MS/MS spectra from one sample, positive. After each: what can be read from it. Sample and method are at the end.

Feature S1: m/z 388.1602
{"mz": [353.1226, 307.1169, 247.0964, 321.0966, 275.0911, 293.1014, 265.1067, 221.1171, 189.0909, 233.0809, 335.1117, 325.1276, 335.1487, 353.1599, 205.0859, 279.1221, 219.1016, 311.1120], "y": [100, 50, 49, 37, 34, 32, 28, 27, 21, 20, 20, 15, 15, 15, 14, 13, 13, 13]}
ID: Ion C17H26NO9+, likely [M+NH4]+ of C17H22O9; structure open. Class: Prenol lipids. Eluted at 5.1 min.
Annotated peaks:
  353.1226 C17H21O8+
  335.1117 C17H19O7+
  325.1276 C16H21O7+
  321.0966 C16H17O7+
  311.1120 C15H19O7+
  307.1169 C16H19O6+
  293.1014 C15H17O6+
  279.1221 C15H19O5+
  275.0911 C15H15O5+
  265.1067 C14H17O5+
  247.0964 C14H15O4+
  221.1171 C13H17O3+
  219.1016 C13H15O3+
  205.0859 C12H13O3+
  189.0909 C12H13O2+

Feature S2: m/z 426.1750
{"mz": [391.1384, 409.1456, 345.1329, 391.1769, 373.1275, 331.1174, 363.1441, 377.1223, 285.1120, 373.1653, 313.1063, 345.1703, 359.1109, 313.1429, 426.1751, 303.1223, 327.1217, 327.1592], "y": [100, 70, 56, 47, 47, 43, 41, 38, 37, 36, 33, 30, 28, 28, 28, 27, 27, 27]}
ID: Composition C20H28NO9+; not identified further. Eluted at 5.1 min.
Annotated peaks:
  426.1751 precursor
  391.1384 C20H23O8+
  377.1223 C19H21O8+
  373.1275 C20H21O7+
  363.1441 C19H23O7+
  359.1109 C19H19O7+
  345.1329 C19H21O6+
  331.1174 C18H19O6+
  327.1217 C19H19O5+
  313.1429 C19H21O4+
  313.1063 C18H17O5+
  303.1223 C17H19O5+
  285.1120 C17H17O4+

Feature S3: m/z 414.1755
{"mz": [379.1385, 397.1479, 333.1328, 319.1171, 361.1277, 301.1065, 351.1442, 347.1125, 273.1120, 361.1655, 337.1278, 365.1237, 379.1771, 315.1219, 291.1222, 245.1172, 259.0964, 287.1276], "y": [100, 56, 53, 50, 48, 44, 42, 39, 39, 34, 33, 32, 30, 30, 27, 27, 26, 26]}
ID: Ion C19H28NO9+, likely [M+NH4]+ of C19H24O9; structure open. Eluted at 5.1 min.
Annotated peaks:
  397.1479 C19H25O9+
  379.1385 C19H23O8+
  365.1237 C18H21O8+
  361.1277 C19H21O7+
  351.1442 C18H23O7+
  347.1125 C18H19O7+
  337.1278 C17H21O7+
  333.1328 C18H21O6+
  319.1171 C17H19O6+
  315.1219 C18H19O5+
  301.1065 C17H17O5+
  291.1222 C16H19O5+
  287.1276 C17H19O4+
  273.1120 C16H17O4+
  245.1172 C15H17O3+

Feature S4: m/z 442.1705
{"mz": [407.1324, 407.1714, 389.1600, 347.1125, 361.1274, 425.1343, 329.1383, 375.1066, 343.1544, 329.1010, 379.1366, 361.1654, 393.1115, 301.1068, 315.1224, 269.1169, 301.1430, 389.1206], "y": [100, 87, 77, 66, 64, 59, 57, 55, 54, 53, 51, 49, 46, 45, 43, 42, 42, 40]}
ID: Ion C20H28NO10+, likely [M+NH4]+ of C20H24O10; structure open. Eluted at 5.2 min.
Annotated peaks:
  407.1324 C20H23O9+
  375.1066 C19H19O8+
  361.1274 C19H21O7+
  347.1125 C18H19O7+
  329.1383 C19H21O5+
  329.1010 C18H17O6+
  315.1224 C18H19O5+
  301.1430 C18H21O4+
  301.1068 C17H17O5+
  269.1169 C17H17O3+

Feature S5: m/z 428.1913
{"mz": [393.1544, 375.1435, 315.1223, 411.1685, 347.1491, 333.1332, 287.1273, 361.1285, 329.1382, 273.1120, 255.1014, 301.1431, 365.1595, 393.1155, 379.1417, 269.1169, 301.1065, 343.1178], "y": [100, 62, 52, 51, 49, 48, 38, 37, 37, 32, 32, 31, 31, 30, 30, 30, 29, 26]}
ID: Ion C20H30NO9+, likely [M+NH4]+ of C20H26O9; structure open. Eluted at 5.2 min.
Annotated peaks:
  393.1544 C20H25O8+
  375.1435 C20H23O7+
  365.1595 C19H25O7+
  361.1285 C19H21O7+
  347.1491 C19H23O6+
  343.1178 C19H19O6+
  333.1332 C18H21O6+
  329.1382 C19H21O5+
  315.1223 C18H19O5+
  301.1431 C18H21O4+
  301.1065 C17H17O5+
  287.1273 C17H19O4+
  269.1169 C17H17O3+

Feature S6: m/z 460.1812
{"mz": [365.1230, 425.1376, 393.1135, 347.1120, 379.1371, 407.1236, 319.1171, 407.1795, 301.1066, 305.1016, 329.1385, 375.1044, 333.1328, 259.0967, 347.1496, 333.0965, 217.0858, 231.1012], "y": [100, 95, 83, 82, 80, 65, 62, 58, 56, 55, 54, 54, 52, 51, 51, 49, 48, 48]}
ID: Composition C20H30NO11+; not identified further. Eluted at 5.2 min.
Annotated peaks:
  407.1795 C17H29NO10+•
  379.1371 C19H23O8+
  365.1230 C18H21O8+
  347.1496 C19H23O6+
  347.1120 C18H19O7+
  333.1328 C18H21O6+
  333.0965 C17H17O7+
  329.1385 C19H21O5+
  319.1171 C17H19O6+
  301.1066 C17H17O5+
  231.1012 C14H15O3+
  217.0858 C13H13O3+

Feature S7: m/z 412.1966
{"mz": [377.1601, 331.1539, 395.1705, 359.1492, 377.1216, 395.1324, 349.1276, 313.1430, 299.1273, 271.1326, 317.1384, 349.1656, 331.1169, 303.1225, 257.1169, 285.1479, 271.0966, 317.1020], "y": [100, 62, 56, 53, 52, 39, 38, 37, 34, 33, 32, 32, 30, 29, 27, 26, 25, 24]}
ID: Ion C20H30NO8+, likely [M+NH4]+ of C20H26O8; structure open. Eluted at 5.2 min.
Annotated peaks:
  395.1705 C20H27O8+
  377.1601 C20H25O7+
  359.1492 C20H23O6+
  349.1656 C19H25O6+
  349.1276 C18H21O7+
  331.1539 C19H23O5+
  331.1169 C18H19O6+
  317.1384 C18H21O5+
  317.1020 C17H17O6+
  313.1430 C19H21O4+
  303.1225 C17H19O5+
  299.1273 C18H19O4+
  285.1479 C18H21O3+
  271.1326 C17H19O3+

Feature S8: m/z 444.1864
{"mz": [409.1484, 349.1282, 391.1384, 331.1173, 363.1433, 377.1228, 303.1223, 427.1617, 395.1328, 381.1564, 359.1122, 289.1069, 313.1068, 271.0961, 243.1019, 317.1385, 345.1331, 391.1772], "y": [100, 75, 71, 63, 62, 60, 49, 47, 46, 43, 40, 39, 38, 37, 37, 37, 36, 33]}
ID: Ion C20H30NO10+, likely [M+NH4]+ of C20H26O10; structure open. Eluted at 5.2 min.
Annotated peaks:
  427.1617 C20H27O10+
  409.1484 C20H25O9+
  395.1328 C19H23O9+
  391.1384 C20H23O8+
  377.1228 C19H21O8+
  363.1433 C19H23O7+
  359.1122 C19H19O7+
  349.1282 C18H21O7+
  345.1331 C19H21O6+
  331.1173 C18H19O6+
  317.1385 C18H21O5+
  313.1068 C18H17O5+
  303.1223 C17H19O5+
  243.1019 C15H15O3+

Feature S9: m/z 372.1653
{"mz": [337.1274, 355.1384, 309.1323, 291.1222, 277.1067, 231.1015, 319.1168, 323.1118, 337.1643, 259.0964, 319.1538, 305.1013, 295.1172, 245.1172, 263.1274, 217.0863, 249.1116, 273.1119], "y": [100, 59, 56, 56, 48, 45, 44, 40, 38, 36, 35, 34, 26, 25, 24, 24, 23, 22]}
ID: Ion C17H26NO8+, likely [M+NH4]+ of C17H22O8; structure open. Eluted at 5.2 min.
Annotated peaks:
  355.1384 C17H23O8+
  337.1274 C17H21O7+
  323.1118 C16H19O7+
  319.1168 C17H19O6+
  309.1323 C16H21O6+
  305.1013 C16H17O6+
  295.1172 C15H19O6+
  291.1222 C16H19O5+
  277.1067 C15H17O5+
  273.1119 C16H17O4+
  263.1274 C15H19O4+
  259.0964 C15H15O4+
  249.1116 C14H17O4+
  245.1172 C15H17O3+
  231.1015 C14H15O3+

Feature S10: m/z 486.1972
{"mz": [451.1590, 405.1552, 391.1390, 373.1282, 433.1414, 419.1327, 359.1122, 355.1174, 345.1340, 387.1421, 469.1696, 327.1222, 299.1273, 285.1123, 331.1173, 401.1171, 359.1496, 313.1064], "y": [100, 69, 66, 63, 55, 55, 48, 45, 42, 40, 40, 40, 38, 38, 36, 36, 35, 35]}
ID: Ion C22H32NO11+, likely [M+NH4]+ of C22H28O11; structure open. Eluted at 5.2 min.
Annotated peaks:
  469.1696 C22H29O11+
  451.1590 C22H27O10+
  419.1327 C21H23O9+
  405.1552 C21H25O8+
  391.1390 C20H23O8+
  387.1421 C21H23O7+
  373.1282 C20H21O7+
  359.1496 C20H23O6+
  359.1122 C19H19O7+
  355.1174 C20H19O6+
  345.1340 C19H21O6+
  327.1222 C19H19O5+

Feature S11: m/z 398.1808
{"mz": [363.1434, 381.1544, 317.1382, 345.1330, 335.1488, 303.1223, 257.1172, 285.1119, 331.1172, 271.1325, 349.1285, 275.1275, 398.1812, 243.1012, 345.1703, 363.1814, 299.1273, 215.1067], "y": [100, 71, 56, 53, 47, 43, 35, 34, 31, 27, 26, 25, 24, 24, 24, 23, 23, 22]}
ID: Ion C19H28NO8+, likely [M+NH4]+ of C19H24O8; structure open. Eluted at 5.2 min.
Annotated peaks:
  398.1812 precursor
  381.1544 C19H25O8+
  363.1434 C19H23O7+
  349.1285 C18H21O7+
  345.1330 C19H21O6+
  335.1488 C18H23O6+
  331.1172 C18H19O6+
  317.1382 C18H21O5+
  303.1223 C17H19O5+
  299.1273 C18H19O4+
  285.1119 C17H17O4+
  275.1275 C16H19O4+
  271.1325 C17H19O3+
  257.1172 C16H17O3+
  215.1067 C14H15O2+

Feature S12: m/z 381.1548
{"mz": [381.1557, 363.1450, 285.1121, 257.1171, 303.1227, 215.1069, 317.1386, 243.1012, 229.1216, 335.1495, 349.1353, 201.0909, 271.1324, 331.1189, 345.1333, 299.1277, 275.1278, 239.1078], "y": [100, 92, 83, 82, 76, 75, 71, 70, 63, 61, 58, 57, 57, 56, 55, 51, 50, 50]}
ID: Composition C19H25O8+; not identified further. Eluted at 5.2 min.
Annotated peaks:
  381.1557 precursor
  363.1450 C19H23O7+
  345.1333 C19H21O6+
  335.1495 C18H23O6+
  331.1189 C18H19O6+
  317.1386 C18H21O5+
  303.1227 C17H19O5+
  299.1277 C18H19O4+
  285.1121 C17H17O4+
  275.1278 C16H19O4+
  271.1324 C17H19O3+
  257.1171 C16H17O3+
  243.1012 C15H15O3+
  239.1078 C16H15O2+
  229.1216 C15H17O2+
  215.1069 C14H15O2+
  201.0909 C13H13O2+

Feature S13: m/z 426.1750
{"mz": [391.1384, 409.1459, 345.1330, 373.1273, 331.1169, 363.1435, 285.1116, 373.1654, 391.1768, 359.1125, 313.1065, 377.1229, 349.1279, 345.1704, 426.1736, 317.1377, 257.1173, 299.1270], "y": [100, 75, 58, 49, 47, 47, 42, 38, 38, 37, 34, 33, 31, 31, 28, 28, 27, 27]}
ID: Composition C20H28NO9+; not identified further. Eluted at 5.2 min.
Annotated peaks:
  426.1736 precursor
  391.1384 C20H23O8+
  377.1229 C19H21O8+
  373.1273 C20H21O7+
  363.1435 C19H23O7+
  359.1125 C19H19O7+
  349.1279 C18H21O7+
  345.1330 C19H21O6+
  331.1169 C18H19O6+
  317.1377 C18H21O5+
  313.1065 C18H17O5+
  299.1270 C18H19O4+
  285.1116 C17H17O4+
  257.1173 C16H17O3+

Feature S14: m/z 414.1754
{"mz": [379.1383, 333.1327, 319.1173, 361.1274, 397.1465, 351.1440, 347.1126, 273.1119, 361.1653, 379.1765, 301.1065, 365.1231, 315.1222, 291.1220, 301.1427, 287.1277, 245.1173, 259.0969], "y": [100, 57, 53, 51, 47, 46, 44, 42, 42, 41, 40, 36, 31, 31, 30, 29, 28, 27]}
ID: Ion C19H28NO9+, likely [M+NH4]+ of C19H24O9; structure open. Eluted at 5.2 min.
Annotated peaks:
  379.1383 C19H23O8+
  365.1231 C18H21O8+
  361.1274 C19H21O7+
  351.1440 C18H23O7+
  347.1126 C18H19O7+
  333.1327 C18H21O6+
  319.1173 C17H19O6+
  315.1222 C18H19O5+
  301.1427 C18H21O4+
  301.1065 C17H17O5+
  291.1220 C16H19O5+
  287.1277 C17H19O4+
  273.1119 C16H17O4+
  245.1173 C15H17O3+

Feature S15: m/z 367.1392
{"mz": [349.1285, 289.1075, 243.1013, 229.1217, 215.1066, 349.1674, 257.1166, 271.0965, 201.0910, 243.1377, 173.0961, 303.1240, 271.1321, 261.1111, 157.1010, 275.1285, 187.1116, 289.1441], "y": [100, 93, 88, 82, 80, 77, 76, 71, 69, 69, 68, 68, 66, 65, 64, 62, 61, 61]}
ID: No annotation. Eluted at 5.2 min.

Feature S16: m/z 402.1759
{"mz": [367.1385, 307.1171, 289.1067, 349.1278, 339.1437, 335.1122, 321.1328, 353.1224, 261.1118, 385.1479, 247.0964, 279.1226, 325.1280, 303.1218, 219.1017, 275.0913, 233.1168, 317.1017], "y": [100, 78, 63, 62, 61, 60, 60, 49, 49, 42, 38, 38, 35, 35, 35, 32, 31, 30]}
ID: Ion C18H28NO9+, likely [M+NH4]+ of C18H24O9; structure open. Eluted at 5.3 min.
Annotated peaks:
  385.1479 C18H25O9+
  367.1385 C18H23O8+
  353.1224 C17H21O8+
  349.1278 C18H21O7+
  339.1437 C17H23O7+
  335.1122 C17H19O7+
  325.1280 C16H21O7+
  321.1328 C17H21O6+
  317.1017 C17H17O6+
  307.1171 C16H19O6+
  303.1218 C17H19O5+
  289.1067 C16H17O5+
  279.1226 C15H19O5+
  275.0913 C15H15O5+
  261.1118 C15H17O4+
  233.1168 C14H17O3+
  219.1017 C13H15O3+

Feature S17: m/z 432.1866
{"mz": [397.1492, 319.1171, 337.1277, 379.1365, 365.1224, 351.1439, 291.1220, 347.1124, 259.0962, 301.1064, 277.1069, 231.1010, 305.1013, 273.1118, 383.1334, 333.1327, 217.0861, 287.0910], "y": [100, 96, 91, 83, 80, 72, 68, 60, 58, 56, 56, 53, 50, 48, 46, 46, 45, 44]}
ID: Ion C19H30NO10+, likely [M+NH4]+ of C19H26O10; structure open. Eluted at 5.3 min.
Annotated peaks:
  397.1492 C19H25O9+
  383.1334 C18H23O9+
  365.1224 C18H21O8+
  351.1439 C18H23O7+
  347.1124 C18H19O7+
  337.1277 C17H21O7+
  333.1327 C18H21O6+
  319.1171 C17H19O6+
  305.1013 C16H17O6+
  301.1064 C17H17O5+
  291.1220 C16H19O5+
  287.0910 C16H15O5+
  273.1118 C16H17O4+
  231.1010 C14H15O3+
  217.0861 C13H13O3+

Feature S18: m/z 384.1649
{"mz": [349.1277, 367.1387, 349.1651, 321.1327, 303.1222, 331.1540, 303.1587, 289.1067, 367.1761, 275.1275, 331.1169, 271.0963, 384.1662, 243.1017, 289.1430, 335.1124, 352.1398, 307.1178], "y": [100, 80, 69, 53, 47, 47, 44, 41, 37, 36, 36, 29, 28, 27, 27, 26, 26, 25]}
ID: Composition C18H26NO8+; not identified further. Eluted at 5.3 min.
Annotated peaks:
  384.1662 precursor
  367.1387 C18H23O8+
  352.1398 C17H22NO7+
  349.1277 C18H21O7+
  335.1124 C17H19O7+
  331.1169 C18H19O6+
  321.1327 C17H21O6+
  307.1178 C16H19O6+
  303.1222 C17H19O5+
  289.1430 C17H21O4+
  289.1067 C16H17O5+
  275.1275 C16H19O4+
  271.0963 C16H15O4+
  243.1017 C15H15O3+

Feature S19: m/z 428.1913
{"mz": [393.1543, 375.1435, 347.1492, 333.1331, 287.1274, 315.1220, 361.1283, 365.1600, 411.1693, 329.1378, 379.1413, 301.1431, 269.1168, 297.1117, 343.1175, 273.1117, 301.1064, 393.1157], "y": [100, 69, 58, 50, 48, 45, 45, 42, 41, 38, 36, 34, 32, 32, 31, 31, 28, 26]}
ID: Ion C20H30NO9+, likely [M+NH4]+ of C20H26O9; structure open. Eluted at 5.3 min.
Annotated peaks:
  393.1543 C20H25O8+
  375.1435 C20H23O7+
  365.1600 C19H25O7+
  361.1283 C19H21O7+
  347.1492 C19H23O6+
  343.1175 C19H19O6+
  333.1331 C18H21O6+
  329.1378 C19H21O5+
  315.1220 C18H19O5+
  301.1431 C18H21O4+
  301.1064 C17H17O5+
  297.1117 C18H17O4+
  287.1274 C17H19O4+
  269.1168 C17H17O3+

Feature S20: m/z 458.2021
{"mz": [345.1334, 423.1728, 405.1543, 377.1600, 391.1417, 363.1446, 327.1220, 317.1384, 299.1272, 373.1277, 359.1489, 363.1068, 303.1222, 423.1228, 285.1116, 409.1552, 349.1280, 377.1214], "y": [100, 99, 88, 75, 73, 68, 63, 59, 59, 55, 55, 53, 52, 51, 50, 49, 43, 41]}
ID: Composition C21H32NO10+; not identified further. Eluted at 5.3 min.
Annotated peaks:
  405.1543 C21H25O8+
  377.1600 C20H25O7+
  377.1214 C19H21O8+
  373.1277 C20H21O7+
  363.1446 C19H23O7+
  363.1068 C18H19O8+
  359.1489 C20H23O6+
  349.1280 C18H21O7+
  345.1334 C19H21O6+
  327.1220 C19H19O5+
  317.1384 C18H21O5+
  299.1272 C18H19O4+

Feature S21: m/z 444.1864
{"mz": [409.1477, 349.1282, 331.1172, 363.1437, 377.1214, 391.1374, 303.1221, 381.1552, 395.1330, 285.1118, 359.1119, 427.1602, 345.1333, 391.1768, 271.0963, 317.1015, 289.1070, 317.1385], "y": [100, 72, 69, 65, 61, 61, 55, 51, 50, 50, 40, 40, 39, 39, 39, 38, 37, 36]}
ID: Composition C20H30NO10+; not identified further. Eluted at 5.3 min.
Annotated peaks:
  427.1602 C20H27O10+
  409.1477 C20H25O9+
  395.1330 C19H23O9+
  391.1374 C20H23O8+
  381.1552 C19H25O8+
  377.1214 C19H21O8+
  363.1437 C19H23O7+
  359.1119 C19H19O7+
  349.1282 C18H21O7+
  345.1333 C19H21O6+
  331.1172 C18H19O6+
  317.1385 C18H21O5+
  317.1015 C17H17O6+
  303.1221 C17H19O5+
  285.1118 C17H17O4+

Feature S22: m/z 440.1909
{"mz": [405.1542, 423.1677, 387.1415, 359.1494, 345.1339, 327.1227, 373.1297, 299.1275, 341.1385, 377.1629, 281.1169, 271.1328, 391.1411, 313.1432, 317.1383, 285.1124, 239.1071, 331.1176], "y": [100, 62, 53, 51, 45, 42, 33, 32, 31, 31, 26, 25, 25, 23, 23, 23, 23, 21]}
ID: Ion C21H30NO9+, likely [M+NH4]+ of C21H26O9; structure open. Eluted at 5.3 min.
Annotated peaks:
  405.1542 C21H25O8+
  373.1297 C20H21O7+
  359.1494 C20H23O6+
  345.1339 C19H21O6+
  341.1385 C20H21O5+
  331.1176 C18H19O6+
  327.1227 C19H19O5+
  317.1383 C18H21O5+
  313.1432 C19H21O4+
  299.1275 C18H19O4+
  281.1169 C18H17O3+
  271.1328 C17H19O3+
  239.1071 C16H15O2+

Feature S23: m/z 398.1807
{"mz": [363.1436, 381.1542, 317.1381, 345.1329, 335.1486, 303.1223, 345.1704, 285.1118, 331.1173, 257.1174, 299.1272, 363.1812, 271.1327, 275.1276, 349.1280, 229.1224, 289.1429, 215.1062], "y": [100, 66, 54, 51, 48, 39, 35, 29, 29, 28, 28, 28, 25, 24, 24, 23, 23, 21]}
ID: Ion C19H28NO8+, likely [M+NH4]+ of C19H24O8; structure open. Eluted at 5.3 min.
Annotated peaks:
  381.1542 C19H25O8+
  363.1436 C19H23O7+
  349.1280 C18H21O7+
  345.1329 C19H21O6+
  335.1486 C18H23O6+
  331.1173 C18H19O6+
  317.1381 C18H21O5+
  303.1223 C17H19O5+
  299.1272 C18H19O4+
  289.1429 C17H21O4+
  285.1118 C17H17O4+
  275.1276 C16H19O4+
  271.1327 C17H19O3+
  257.1174 C16H17O3+
  229.1224 C15H17O2+
  215.1062 C14H15O2+

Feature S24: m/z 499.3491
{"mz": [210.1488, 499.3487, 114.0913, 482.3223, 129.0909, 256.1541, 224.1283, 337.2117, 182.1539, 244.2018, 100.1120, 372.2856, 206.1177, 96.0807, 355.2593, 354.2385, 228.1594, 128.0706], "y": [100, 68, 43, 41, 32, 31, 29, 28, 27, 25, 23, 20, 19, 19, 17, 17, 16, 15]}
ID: Ion C25H47N4O6+, likely [M+H]+ of C25H46N4O6; structure open. Class: Fatty Acyls. Eluted at 5.3 min.
Annotated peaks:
  499.3487 precursor
  482.3223 C25H44N3O6+
  372.2856 C19H38N3O4+
  355.2593 C19H35N2O4+
  354.2385 C18H32N3O4+
  337.2117 C18H29N2O4+
  256.1541 C13H22NO4+
  244.2018 C12H26N3O2+
  228.1594 C12H22NO3+
  224.1283 C12H18NO3+
  210.1488 C12H20NO2+
  206.1177 C12H16NO2+
  182.1539 C11H20NO+
  129.0909 C7H13O2+
  128.0706 C6H10NO2+
  114.0913 C6H12NO+
  100.1120 C6H14N+
  96.0807 C6H10N+

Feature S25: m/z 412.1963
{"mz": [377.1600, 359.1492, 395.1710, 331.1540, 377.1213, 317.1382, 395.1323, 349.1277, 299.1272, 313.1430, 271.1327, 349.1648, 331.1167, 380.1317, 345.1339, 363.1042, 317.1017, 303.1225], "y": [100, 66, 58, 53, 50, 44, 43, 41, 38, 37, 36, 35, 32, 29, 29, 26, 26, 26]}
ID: Ion C20H30NO8+, likely [M+NH4]+ of C20H26O8; structure open. Eluted at 5.3 min.
Annotated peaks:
  395.1710 C20H27O8+
  377.1600 C20H25O7+
  359.1492 C20H23O6+
  349.1648 C19H25O6+
  349.1277 C18H21O7+
  345.1339 C19H21O6+
  331.1540 C19H23O5+
  331.1167 C18H19O6+
  317.1382 C18H21O5+
  317.1017 C17H17O6+
  313.1430 C19H21O4+
  303.1225 C17H19O5+
  299.1272 C18H19O4+
  271.1327 C17H19O3+

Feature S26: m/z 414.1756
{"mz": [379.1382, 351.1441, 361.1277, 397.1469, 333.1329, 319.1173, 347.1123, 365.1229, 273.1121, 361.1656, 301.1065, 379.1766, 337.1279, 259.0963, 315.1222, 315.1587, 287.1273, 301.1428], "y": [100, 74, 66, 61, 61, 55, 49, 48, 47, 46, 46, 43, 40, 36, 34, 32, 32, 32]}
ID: Ion C19H28NO9+, likely [M+NH4]+ of C19H24O9; structure open. Eluted at 5.3 min.
Annotated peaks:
  379.1382 C19H23O8+
  365.1229 C18H21O8+
  361.1277 C19H21O7+
  351.1441 C18H23O7+
  347.1123 C18H19O7+
  337.1279 C17H21O7+
  333.1329 C18H21O6+
  319.1173 C17H19O6+
  315.1222 C18H19O5+
  301.1428 C18H21O4+
  301.1065 C17H17O5+
  287.1273 C17H19O4+
  273.1121 C16H17O4+

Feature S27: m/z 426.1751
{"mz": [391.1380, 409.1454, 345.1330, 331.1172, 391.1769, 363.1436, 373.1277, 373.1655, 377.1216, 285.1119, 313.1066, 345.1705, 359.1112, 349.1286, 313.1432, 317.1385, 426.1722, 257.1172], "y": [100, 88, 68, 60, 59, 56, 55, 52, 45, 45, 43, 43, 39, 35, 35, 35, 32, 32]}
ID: Composition C20H28NO9+; not identified further. Eluted at 5.3 min.
Annotated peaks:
  426.1722 precursor
  391.1380 C20H23O8+
  377.1216 C19H21O8+
  373.1277 C20H21O7+
  363.1436 C19H23O7+
  359.1112 C19H19O7+
  349.1286 C18H21O7+
  345.1330 C19H21O6+
  331.1172 C18H19O6+
  317.1385 C18H21O5+
  313.1432 C19H21O4+
  313.1066 C18H17O5+
  285.1119 C17H17O4+
  257.1172 C16H17O3+

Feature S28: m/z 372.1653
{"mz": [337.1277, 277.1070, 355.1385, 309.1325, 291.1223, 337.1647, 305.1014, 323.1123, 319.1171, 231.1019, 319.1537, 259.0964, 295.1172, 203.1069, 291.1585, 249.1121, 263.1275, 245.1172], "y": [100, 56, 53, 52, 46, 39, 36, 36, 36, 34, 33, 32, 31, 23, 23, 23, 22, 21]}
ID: Ion C17H26NO8+, likely [M+NH4]+ of C17H22O8; structure open. Eluted at 5.3 min.
Annotated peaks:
  355.1385 C17H23O8+
  337.1277 C17H21O7+
  323.1123 C16H19O7+
  319.1171 C17H19O6+
  309.1325 C16H21O6+
  305.1014 C16H17O6+
  295.1172 C15H19O6+
  291.1223 C16H19O5+
  277.1070 C15H17O5+
  263.1275 C15H19O4+
  259.0964 C15H15O4+
  249.1121 C14H17O4+
  245.1172 C15H17O3+
  231.1019 C14H15O3+
  203.1069 C13H15O2+

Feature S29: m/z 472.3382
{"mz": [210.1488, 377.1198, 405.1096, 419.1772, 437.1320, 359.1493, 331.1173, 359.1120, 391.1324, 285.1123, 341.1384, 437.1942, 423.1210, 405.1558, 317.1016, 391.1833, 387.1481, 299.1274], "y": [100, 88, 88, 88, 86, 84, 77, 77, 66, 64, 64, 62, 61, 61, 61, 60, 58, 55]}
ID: No annotation. Eluted at 5.4 min.

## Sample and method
Source given for the study: environmental samples
Mass spectrometer: Q Exactive
Preparation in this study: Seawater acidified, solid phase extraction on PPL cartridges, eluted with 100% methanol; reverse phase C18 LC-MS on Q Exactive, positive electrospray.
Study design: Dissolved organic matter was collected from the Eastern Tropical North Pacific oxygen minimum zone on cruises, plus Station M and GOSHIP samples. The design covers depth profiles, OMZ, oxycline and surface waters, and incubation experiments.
Extract: solid phase extraction (PPL), methanol
Material: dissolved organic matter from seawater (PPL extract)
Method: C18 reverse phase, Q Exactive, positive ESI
Title: Lab ETNP 2017 and 2018
Tags: DOM, marine metabolomes
Repository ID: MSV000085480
